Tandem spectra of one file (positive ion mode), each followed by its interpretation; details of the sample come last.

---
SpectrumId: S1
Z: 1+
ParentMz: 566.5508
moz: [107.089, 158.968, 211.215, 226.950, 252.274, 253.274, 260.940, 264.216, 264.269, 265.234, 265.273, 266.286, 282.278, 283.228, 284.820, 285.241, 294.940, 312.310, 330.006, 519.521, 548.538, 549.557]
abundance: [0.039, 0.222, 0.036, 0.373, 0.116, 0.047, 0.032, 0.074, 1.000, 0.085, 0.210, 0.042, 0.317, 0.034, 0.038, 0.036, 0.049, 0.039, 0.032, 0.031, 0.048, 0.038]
label: [null, null, null, null, null, null, null, null, "C18H34N+", null, null, "C18H36N+", "C18H36NO+", null, null, null, null, null, null, null, "C36H70NO2+ (loss of H2O)", null]
ceramide; Cer 18:1;O2/18:0; C36H71NO3; [M+H]+. Double-bond positions are not determined. It comes off at 595 s.

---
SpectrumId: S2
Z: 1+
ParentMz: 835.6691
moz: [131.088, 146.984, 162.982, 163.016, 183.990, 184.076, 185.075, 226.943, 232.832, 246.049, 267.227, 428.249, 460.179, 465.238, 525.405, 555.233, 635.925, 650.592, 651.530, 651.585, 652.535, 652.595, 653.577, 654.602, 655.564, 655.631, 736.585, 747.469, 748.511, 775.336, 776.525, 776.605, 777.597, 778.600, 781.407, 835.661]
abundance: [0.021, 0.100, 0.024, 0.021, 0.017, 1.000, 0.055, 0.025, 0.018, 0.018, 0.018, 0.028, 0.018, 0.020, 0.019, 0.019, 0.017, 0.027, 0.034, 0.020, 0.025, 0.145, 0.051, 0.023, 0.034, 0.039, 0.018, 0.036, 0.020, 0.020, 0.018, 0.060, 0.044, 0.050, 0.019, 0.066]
label: [null, "C4H4O4P+", null, null, null, "C12H10NO+", null, null, null, null, null, null, null, null, null, null, null, null, null, null, null, null, null, null, null, null, null, null, null, null, null, null, null, null, null, "C47H93N2NaO6P+ precursor"]
Composition C47H93N2NaO6P+; not identified further. Likely class: Sphingolipids. Estimated probability 0.95. It comes off at 529 s.

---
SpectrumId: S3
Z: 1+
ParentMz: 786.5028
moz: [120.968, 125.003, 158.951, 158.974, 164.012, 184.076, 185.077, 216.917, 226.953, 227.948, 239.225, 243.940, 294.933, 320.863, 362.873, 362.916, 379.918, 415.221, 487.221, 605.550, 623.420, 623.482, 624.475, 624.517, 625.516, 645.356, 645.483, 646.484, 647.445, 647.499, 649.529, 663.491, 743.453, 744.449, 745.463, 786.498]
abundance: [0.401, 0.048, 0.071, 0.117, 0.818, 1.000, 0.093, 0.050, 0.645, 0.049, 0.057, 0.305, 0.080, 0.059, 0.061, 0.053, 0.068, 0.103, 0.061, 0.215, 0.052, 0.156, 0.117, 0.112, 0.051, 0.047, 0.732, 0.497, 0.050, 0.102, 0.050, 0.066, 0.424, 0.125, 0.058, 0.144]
label: ["C2H2O4P+", null, null, null, null, "C12H10NO+", null, null, null, null, null, null, null, null, null, null, null, null, "C25H37NaO6P+", null, "C37H61NaO4P+", null, null, null, null, "C34H55NaO8P+", null, null, null, null, null, "C41H69NaO3P+", "C40H67NNaO8P+•", null, null, "C43H74NNaO8P+ precursor"]
Composition C43H74NNaO8P+; not identified further. Likely class: Glycerophospholipids. Another ion of the same compound would help confirm this. Estimated probability 0.95. It comes off at 731 s.

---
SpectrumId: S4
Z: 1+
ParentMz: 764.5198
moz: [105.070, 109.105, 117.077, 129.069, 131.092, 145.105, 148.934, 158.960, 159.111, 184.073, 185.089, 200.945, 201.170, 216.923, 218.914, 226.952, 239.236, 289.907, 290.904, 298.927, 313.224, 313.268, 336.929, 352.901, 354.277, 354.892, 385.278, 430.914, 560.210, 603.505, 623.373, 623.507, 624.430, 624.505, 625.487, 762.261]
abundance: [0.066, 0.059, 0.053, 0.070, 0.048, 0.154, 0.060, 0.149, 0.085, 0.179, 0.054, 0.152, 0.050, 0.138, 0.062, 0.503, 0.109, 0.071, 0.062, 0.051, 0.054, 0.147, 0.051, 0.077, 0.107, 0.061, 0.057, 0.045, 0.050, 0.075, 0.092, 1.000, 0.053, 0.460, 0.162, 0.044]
label: ["C8H9+", null, null, "C10H9+", null, null, null, null, null, "C5H15NO4P+", null, null, null, null, null, null, "C16H31O+", null, null, null, null, null, null, null, "C17H41NO4P+", null, null, null, null, null, "C34H56O8P+", "C41H67O4+", null, null, "C40H65O5+", null]
Composition C43H75NO8P+; not identified further. Likely class: Glycerophospholipids. Estimated probability 0.97. It comes off at 731 s.

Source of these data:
Source given for the study: animalia
MS platform: maXis
Preparation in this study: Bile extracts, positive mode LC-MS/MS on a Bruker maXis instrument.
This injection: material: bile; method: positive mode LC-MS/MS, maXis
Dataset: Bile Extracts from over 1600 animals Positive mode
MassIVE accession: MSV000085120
